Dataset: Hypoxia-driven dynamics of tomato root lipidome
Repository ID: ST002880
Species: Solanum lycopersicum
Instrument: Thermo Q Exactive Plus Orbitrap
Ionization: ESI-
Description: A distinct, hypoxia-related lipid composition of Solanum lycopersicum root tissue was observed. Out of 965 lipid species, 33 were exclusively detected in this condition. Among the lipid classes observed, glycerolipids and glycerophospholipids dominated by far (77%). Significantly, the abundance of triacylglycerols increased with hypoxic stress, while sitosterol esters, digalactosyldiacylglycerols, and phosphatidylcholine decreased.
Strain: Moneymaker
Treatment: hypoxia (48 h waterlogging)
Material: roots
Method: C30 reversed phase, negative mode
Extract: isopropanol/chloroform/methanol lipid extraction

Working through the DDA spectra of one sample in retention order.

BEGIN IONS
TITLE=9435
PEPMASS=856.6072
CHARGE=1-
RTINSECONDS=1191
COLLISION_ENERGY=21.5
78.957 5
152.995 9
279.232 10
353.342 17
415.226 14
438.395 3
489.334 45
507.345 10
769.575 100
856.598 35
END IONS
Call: C47H87NO10P-; most likely C47H88NO10P as [M-H]-. No structure assigned. Likely class: Glycerophospholipids. (p = 0.99).
Peak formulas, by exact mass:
856.598 = C47H87NO10P- precursor
769.575 = C44H82O8P- (loss of C3H5NO2)
507.345 = C26H52O7P-
489.334 = C26H50O6P-
415.226 = C21H36O6P-
353.342 = C23H45O2-
279.232 = C18H31O2-
152.995 = C3H6O5P-

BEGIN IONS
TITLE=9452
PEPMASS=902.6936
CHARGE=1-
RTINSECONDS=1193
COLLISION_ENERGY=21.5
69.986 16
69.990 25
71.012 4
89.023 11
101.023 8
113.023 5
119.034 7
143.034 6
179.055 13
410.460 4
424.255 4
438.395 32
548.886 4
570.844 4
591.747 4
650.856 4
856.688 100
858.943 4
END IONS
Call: The ion is C50H96NO12-. Likely class: Sphingolipids. (p = 0.99).
Peak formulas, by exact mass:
856.688 = C49H94NO10- (loss of CH2O2)
438.395 = C27H52NO3-
424.255 = C19H38NO9-
179.055 = C6H11O6-

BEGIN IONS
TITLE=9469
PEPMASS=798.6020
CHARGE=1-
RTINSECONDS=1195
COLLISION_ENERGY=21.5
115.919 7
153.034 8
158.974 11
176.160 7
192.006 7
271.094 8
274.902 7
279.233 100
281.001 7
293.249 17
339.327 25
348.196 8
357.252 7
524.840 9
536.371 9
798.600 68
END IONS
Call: C45H85NO8P-; most likely C45H86NO8P as [M-H]-. No structure assigned. Likely class: Glycerophospholipids. (p = 1.00).
Peak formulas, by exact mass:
798.600 = C45H85NO8P- precursor
536.371 = C27H55NO7P-
348.196 = C23H26NO2-
339.327 = C22H43O2-
293.249 = C19H33O2-
279.233 = C18H31O2-
271.094 = C9H20O7P-
192.006 = C5H7NO5P-

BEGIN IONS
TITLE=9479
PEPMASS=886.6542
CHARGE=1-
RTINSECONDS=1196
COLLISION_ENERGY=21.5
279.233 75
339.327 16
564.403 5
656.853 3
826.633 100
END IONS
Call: Lipid: PC 18:2_22:0 (C48H92NO8P, [M+HCOO]-).
Peak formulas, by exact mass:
826.633 = C47H89NO8P- (loss of C2H4O2)
564.403 = C29H59NO7P-
339.327 = C22H43O2-
279.233 = C18H31O2-

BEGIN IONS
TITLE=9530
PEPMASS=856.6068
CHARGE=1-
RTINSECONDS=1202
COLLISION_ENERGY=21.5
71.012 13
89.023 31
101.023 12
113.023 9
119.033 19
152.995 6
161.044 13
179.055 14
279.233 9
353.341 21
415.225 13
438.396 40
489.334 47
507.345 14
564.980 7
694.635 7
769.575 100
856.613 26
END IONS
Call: Fragments are those of a phosphatidylserine. Mass fits PS 18:2_23:0, C47H88NO10P, as [M-H]-.
Peak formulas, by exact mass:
856.613 = C47H87NO10P- precursor
769.575 = C44H82O8P- (loss of C3H5NO2)
694.635 = C43H84NO5-
507.345 = C26H52O7P-
489.334 = C26H50O6P-
438.396 = C27H52NO3-
415.225 = C21H36O6P-
353.341 = C23H45O2-
279.233 = C18H31O2-
161.044 = C6H9O5-

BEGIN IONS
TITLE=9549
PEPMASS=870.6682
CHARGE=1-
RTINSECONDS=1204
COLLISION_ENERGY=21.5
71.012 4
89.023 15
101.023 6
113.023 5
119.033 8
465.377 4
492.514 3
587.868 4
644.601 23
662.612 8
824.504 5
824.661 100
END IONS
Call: The ion is C49H92NO11-. Likely class: Sphingolipids. (p = 1.00).
Peak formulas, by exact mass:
824.661 = C48H90NO9- (loss of CH2O2)
101.023 = C4H5O3-

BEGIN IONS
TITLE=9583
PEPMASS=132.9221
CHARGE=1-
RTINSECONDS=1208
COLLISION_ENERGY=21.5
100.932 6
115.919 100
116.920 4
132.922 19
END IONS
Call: Not annotated.

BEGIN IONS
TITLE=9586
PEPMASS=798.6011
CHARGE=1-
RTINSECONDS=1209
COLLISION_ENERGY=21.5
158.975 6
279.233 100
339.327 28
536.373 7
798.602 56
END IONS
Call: C45H85NO8P-; most likely C45H86NO8P as [M-H]-. No structure assigned. Likely class: Glycerophospholipids. (p = 0.97).
Peak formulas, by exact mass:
798.602 = C45H85NO8P- precursor
536.373 = C27H55NO7P-
339.327 = C22H43O2-
279.233 = C18H31O2-

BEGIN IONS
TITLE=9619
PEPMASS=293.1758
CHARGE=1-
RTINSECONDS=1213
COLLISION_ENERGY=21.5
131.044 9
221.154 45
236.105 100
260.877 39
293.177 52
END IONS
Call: The ion is C17H25O4-. (p = 0.97).
Peak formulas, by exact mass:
293.177 = C17H25O4- precursor
236.105 = C13H16O4-•
221.154 = C14H21O2- (loss of C3H4O2)

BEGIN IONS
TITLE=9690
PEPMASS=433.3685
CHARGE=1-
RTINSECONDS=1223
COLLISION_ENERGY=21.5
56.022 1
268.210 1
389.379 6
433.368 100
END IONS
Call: The ion is C28H49O3-. (p = 0.98).
Peak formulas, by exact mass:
433.368 = C28H49O3- precursor
389.379 = C27H49O- (loss of CO2)

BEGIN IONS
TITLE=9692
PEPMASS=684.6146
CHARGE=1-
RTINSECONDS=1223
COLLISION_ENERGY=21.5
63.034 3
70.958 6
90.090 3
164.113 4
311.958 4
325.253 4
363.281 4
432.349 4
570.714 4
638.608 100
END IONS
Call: The ion is C41H82NO6-. Likely class: Sphingolipids. (p = 0.96).
Peak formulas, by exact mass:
638.608 = C40H80NO4- (loss of CH2O2)

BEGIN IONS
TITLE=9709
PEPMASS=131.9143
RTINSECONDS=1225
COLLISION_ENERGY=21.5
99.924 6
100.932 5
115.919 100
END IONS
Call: Unassigned.

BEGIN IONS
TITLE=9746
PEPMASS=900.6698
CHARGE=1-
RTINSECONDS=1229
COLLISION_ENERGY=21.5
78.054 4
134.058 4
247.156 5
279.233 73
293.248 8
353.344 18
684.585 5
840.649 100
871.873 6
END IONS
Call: [M+HCOO]- of PC 18:2_23:0, C49H94NO8P (rule-based lipid annotation).
Peak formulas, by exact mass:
840.649 = C48H91NO8P- (loss of C2H4O2)
293.248 = C19H33O2-
279.233 = C18H31O2-

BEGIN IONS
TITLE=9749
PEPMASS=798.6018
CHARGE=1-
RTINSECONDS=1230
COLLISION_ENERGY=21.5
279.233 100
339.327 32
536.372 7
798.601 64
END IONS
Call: Level 3: PE 18:2_22:0 | C45H86NO8P | [M-H]-.
Peak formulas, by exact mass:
798.601 = C45H85NO8P- precursor
536.372 = C27H55NO7P-
339.327 = C22H43O2-
279.233 = C18H31O2-

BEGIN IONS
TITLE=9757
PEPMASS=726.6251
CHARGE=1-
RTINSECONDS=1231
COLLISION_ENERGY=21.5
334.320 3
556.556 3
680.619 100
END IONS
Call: The ion is C43H84NO7-. Likely class: Sphingolipids. (p = 0.97).
Peak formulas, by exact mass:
680.619 = C42H82NO5- (loss of CH2O2)

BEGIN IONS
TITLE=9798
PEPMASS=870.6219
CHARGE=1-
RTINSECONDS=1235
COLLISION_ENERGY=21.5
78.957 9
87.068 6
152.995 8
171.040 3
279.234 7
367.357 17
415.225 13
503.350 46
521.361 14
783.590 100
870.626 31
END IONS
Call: The ion is C48H89NO10P-. Likely class: Glycerophospholipids. (p = 0.99).
Peak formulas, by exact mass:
870.626 = C48H89NO10P- precursor
783.590 = C45H84O8P- (loss of C3H5NO2)
521.361 = C27H54O7P-
503.350 = C27H52O6P-
415.225 = C21H36O6P-
279.234 = C18H31O2-
152.995 = C3H6O5P-

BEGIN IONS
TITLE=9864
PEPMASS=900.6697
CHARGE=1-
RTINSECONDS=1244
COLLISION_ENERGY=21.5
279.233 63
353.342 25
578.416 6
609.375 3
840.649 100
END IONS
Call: Level 3: PC 18:2_23:0 | C49H94NO8P | [M+HCOO]-. Double-bond positions are not determined.
Peak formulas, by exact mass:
840.649 = C48H91NO8P- (loss of C2H4O2)
353.342 = C23H45O2-
279.233 = C18H31O2-

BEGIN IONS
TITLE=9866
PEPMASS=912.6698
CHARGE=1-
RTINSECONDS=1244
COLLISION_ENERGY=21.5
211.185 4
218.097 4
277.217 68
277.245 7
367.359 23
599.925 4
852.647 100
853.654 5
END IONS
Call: Lipid: PC 18:3_24:0 (C50H94NO8P, [M+HCOO]-). Double-bond positions are not determined.
Peak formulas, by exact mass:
852.647 = C49H91NO8P- (loss of C2H4O2)
277.217 = C18H29O2-

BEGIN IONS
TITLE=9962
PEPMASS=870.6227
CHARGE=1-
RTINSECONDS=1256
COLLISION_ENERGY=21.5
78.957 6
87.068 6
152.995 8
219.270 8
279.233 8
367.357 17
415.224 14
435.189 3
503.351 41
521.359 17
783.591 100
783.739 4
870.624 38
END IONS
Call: C48H89NO10P-; most likely C48H90NO10P as [M-H]-. No structure assigned. Likely class: Glycerophospholipids. (p = 0.99).
Peak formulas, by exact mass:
870.624 = C48H89NO10P- precursor
783.591 = C45H84O8P- (loss of C3H5NO2)
503.351 = C27H52O6P-
415.224 = C21H36O6P-
279.233 = C18H31O2-

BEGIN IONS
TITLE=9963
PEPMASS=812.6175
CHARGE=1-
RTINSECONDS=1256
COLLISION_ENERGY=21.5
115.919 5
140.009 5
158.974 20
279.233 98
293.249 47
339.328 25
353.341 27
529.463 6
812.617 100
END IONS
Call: C46H87NO8P-; most likely C46H88NO8P as [M-H]-. No structure assigned. Likely class: Glycerophospholipids. (p = 0.97).
Peak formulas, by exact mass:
812.617 = C46H87NO8P- precursor
529.463 = C35H61O3-
353.341 = C23H45O2-
293.249 = C19H33O2-
279.233 = C18H31O2-
